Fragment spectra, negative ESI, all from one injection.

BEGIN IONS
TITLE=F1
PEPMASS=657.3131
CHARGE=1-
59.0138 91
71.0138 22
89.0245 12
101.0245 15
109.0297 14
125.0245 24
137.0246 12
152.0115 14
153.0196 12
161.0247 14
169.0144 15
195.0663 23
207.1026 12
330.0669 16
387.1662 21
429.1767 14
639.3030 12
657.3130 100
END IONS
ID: C32H49O14- fits the precursor and fragments; [M-H]- of C32H50O14. Structure not assigned. Energy setting: 27.5.
Assigned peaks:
  m/z 59.0138 C2H3O2-
  m/z 71.0138 C3H3O2-
  m/z 89.0245 C3H5O3-
  m/z 101.0245 C4H5O3-
  m/z 109.0297 C6H5O2-
  m/z 125.0245 C6H5O3-
  m/z 137.0246 C7H5O3-
  m/z 152.0115 C7H4O4-•
  m/z 153.0196 C7H5O4-
  m/z 161.0247 C9H5O3-
  m/z 169.0144 C7H5O5-
  m/z 195.0663 C10H11O4-
  m/z 207.1026 C12H15O3-
  m/z 387.1662 C18H27O9-
  m/z 429.1767 C20H29O10-
  m/z 639.3030 C32H47O13- loss of H2O
  m/z 657.3130 C32H49O14- (precursor)

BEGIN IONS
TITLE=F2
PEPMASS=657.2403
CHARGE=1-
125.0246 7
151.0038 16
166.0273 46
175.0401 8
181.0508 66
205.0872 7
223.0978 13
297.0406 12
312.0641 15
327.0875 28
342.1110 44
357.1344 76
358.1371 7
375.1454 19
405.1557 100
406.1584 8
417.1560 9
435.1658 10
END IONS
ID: C30H41O16-; most likely C28H38O14 as [M+CH3COO]-. No structure assigned. Class: Lignan glycosides. (p = 0.80). Energy setting: 27.5.
Assigned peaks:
  m/z 125.0246 C6H5O3-
  m/z 166.0273 C8H6O4-•
  m/z 175.0401 C10H7O3-
  m/z 181.0508 C9H9O4-
  m/z 205.0872 C12H13O3-
  m/z 223.0978 C12H15O4-
  m/z 297.0406 C16H9O6-
  m/z 312.0641 C17H12O6-•
  m/z 327.0875 C18H15O6-
  m/z 342.1110 C19H18O6-•
  m/z 357.1344 C20H21O6-
  m/z 375.1454 C20H23O7-
  m/z 405.1557 C21H25O8-
  m/z 417.1560 C22H25O8-
  m/z 435.1658 C22H27O9-
Ranked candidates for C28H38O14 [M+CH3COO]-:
  0.08 COc1cc(C2OC(c3cc(OC)c(OC4OC(CO)C(O)C(O)C4O)c(OC)c3)C(CO)C2CO)cc(OC)c1O
  0.08 COc1cc(C2OCC(C(O)c3cc(OC)c(OC4OC(CO)C(O)C(O)C4O)c(OC)c3)C2CO)cc(OC)c1O (in silico)
  0.84 something else

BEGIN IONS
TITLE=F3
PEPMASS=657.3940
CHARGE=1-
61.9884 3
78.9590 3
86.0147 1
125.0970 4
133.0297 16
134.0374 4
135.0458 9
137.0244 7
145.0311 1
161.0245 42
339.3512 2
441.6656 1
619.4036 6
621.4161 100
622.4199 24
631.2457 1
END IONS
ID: C39H58ClO6-; most likely C39H58O6 as [M+Cl]-. No structure assigned. Class: Prenol lipids. (p = 0.99). Energy setting: 27.5.
Assigned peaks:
  m/z 125.0970 C8H13O-
  m/z 133.0297 C8H5O2-
  m/z 135.0458 C8H7O2-
  m/z 137.0244 C7H5O3-
  m/z 161.0245 C9H5O3-
  m/z 621.4161 C39H57O6- loss of HCl

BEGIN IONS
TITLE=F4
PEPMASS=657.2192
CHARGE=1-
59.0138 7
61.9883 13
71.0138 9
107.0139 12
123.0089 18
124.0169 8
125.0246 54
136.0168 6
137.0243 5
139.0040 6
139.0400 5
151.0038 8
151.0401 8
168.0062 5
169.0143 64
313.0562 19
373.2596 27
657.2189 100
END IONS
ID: Ion formula C33H37O14-; adduct and structure open. (p = 0.99). Energy setting: 27.5.
Assigned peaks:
  m/z 59.0138 C2H3O2-
  m/z 71.0138 C3H3O2-
  m/z 124.0169 C6H4O3-•
  m/z 125.0246 C6H5O3-
  m/z 137.0243 C7H5O3-
  m/z 139.0400 C7H7O3-
  m/z 151.0401 C8H7O3-
  m/z 169.0143 C7H5O5-
  m/z 313.0562 C13H13O9-
  m/z 657.2189 C33H37O14- (precursor)

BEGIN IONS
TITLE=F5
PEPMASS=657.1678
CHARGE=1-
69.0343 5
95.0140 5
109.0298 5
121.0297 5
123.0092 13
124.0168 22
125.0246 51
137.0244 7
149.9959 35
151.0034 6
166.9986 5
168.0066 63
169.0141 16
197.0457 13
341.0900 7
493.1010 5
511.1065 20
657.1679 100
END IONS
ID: C28H33O18-; most likely C28H34O18 as [M-H]-. No structure assigned. (p = 0.98). Energy setting: 27.5.
Assigned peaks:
  m/z 69.0343 C4H5O-
  m/z 95.0140 C5H3O2-
  m/z 109.0298 C6H5O2-
  m/z 121.0297 C7H5O2-
  m/z 124.0168 C6H4O3-•
  m/z 125.0246 C6H5O3-
  m/z 137.0244 C7H5O3-
  m/z 168.0066 C7H4O5-•
  m/z 169.0141 C7H5O5-
  m/z 197.0457 C9H9O5-
  m/z 493.1010 C22H21O13- loss of C6H12O5
  m/z 657.1679 C28H33O18- (precursor)

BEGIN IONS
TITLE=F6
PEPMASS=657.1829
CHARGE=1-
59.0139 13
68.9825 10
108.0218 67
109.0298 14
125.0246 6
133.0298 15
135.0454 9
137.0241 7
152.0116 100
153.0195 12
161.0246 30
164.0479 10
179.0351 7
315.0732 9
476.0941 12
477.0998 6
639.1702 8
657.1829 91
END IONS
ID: C32H33O15-; most likely C32H34O15 as [M-H]-. No structure assigned. (p = 0.96). Energy setting: 27.5.
Assigned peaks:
  m/z 59.0139 C2H3O2-
  m/z 108.0218 C6H4O2-•
  m/z 109.0298 C6H5O2-
  m/z 125.0246 C6H5O3-
  m/z 133.0298 C8H5O2-
  m/z 135.0454 C8H7O2-
  m/z 137.0241 C7H5O3-
  m/z 152.0116 C7H4O4-•
  m/z 153.0195 C7H5O4-
  m/z 161.0246 C9H5O3-
  m/z 164.0479 C9H8O3-•
  m/z 179.0351 C9H7O4-
  m/z 315.0732 C13H15O9-
  m/z 477.0998 C29H17O7- loss of C3H16O8
  m/z 657.1829 C32H33O15- (precursor)

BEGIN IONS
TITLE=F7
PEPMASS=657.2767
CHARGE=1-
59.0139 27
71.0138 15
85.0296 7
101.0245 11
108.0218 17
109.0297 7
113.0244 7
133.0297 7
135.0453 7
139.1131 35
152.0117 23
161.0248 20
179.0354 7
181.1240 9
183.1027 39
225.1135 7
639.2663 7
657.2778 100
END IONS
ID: Ion formula C31H45O15-; adduct and structure open. (p = 0.90). Energy setting: 27.5.
Assigned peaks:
  m/z 59.0139 C2H3O2-
  m/z 71.0138 C3H3O2-
  m/z 85.0296 C4H5O2-
  m/z 101.0245 C4H5O3-
  m/z 108.0218 C6H4O2-•
  m/z 109.0297 C6H5O2-
  m/z 113.0244 C5H5O3-
  m/z 133.0297 C8H5O2-
  m/z 135.0453 C8H7O2-
  m/z 139.1131 C9H15O-
  m/z 152.0117 C7H4O4-•
  m/z 161.0248 C9H5O3-
  m/z 179.0354 C9H7O4-
  m/z 181.1240 C11H17O2-
  m/z 183.1027 C10H15O3-
  m/z 225.1135 C12H17O4-
  m/z 639.2663 C31H43O14- loss of H2O
  m/z 657.2778 C31H45O15- (precursor)

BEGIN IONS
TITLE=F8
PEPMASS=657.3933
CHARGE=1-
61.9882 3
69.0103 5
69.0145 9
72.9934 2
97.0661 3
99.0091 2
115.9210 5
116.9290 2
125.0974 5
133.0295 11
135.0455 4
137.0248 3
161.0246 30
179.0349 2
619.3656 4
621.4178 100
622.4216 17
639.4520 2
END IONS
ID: C39H58ClO6-; most likely C39H58O6 as [M+Cl]-. No structure assigned. (p = 0.97). Energy setting: 27.5.
Assigned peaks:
  m/z 125.0974 C8H13O-
  m/z 133.0295 C8H5O2-
  m/z 135.0455 C8H7O2-
  m/z 161.0246 C9H5O3-
  m/z 621.4178 C39H57O6- loss of HCl

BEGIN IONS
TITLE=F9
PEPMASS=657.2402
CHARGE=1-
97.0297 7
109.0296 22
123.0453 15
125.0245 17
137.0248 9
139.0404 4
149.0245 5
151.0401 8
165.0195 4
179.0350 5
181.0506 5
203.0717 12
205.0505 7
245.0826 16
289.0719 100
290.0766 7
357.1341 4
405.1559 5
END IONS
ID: Formula only (level 4): C30H42O16, [M-H]-. Energy setting: 27.5.
Assigned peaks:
  m/z 97.0297 C5H5O2-
  m/z 109.0296 C6H5O2-
  m/z 123.0453 C7H7O2-
  m/z 125.0245 C6H5O3-
  m/z 137.0248 C7H5O3-
  m/z 139.0404 C7H7O3-
  m/z 149.0245 C8H5O3-
  m/z 151.0401 C8H7O3-
  m/z 165.0195 C8H5O4-
  m/z 179.0350 C9H7O4-
  m/z 181.0506 C9H9O4-
  m/z 203.0717 C12H11O3-
  m/z 205.0505 C11H9O4-
  m/z 245.0826 C14H13O4-
  m/z 289.0719 C15H13O6-
  m/z 357.1341 C20H21O6-
  m/z 405.1559 C21H25O8-

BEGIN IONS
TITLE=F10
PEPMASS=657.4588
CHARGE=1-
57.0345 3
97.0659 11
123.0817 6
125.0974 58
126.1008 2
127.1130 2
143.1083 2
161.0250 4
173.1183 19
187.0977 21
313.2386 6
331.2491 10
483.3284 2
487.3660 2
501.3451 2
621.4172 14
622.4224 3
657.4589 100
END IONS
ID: C36H65O10-; most likely C36H66O10 as [M-H]-. No structure assigned. (p = 0.95). Energy setting: 27.5.
Assigned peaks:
  m/z 57.0345 C3H5O-
  m/z 97.0659 C6H9O-
  m/z 123.0817 C8H11O-
  m/z 125.0974 C8H13O-
  m/z 161.0250 C9H5O3-
  m/z 173.1183 C9H17O3-
  m/z 187.0977 C9H15O4-
  m/z 313.2386 C18H33O4-
  m/z 331.2491 C18H35O5-
  m/z 487.3660 C27H51O7- loss of C9H14O3
  m/z 657.4589 C36H65O10- (precursor)

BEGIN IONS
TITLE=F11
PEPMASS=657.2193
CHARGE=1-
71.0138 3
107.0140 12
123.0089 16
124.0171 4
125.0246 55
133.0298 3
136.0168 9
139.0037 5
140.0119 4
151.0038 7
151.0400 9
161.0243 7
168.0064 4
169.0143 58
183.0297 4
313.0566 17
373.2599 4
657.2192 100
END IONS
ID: C33H37O14-; most likely C33H38O14 as [M-H]-. No structure assigned. (p = 0.98). Energy setting: 27.5.
Assigned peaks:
  m/z 71.0138 C3H3O2-
  m/z 125.0246 C6H5O3-
  m/z 133.0298 C8H5O2-
  m/z 136.0168 C7H4O3-•
  m/z 151.0400 C8H7O3-
  m/z 161.0243 C9H5O3-
  m/z 169.0143 C7H5O5-
  m/z 183.0297 C8H7O5-
  m/z 313.0566 C13H13O9-
  m/z 657.2192 C33H37O14- (precursor)

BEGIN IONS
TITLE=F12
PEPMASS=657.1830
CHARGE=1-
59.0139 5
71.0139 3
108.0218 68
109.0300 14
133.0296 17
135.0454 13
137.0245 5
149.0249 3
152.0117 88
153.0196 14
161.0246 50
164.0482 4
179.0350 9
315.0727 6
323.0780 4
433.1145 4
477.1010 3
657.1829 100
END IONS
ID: C32H33O15-; most likely C32H34O15 as [M-H]-. No structure assigned. (p = 0.97). Energy setting: 27.5.
Assigned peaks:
  m/z 59.0139 C2H3O2-
  m/z 108.0218 C6H4O2-•
  m/z 109.0300 C6H5O2-
  m/z 133.0296 C8H5O2-
  m/z 135.0454 C8H7O2-
  m/z 137.0245 C7H5O3-
  m/z 152.0117 C7H4O4-•
  m/z 153.0196 C7H5O4-
  m/z 161.0246 C9H5O3-
  m/z 179.0350 C9H7O4-
  m/z 315.0727 C13H15O9-
  m/z 323.0780 C15H15O8-
  m/z 433.1145 C21H21O10-
  m/z 657.1829 C32H33O15- (precursor)

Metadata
Source given for the study: Callistemon rigidus
MS platform: Q Exactive
Project: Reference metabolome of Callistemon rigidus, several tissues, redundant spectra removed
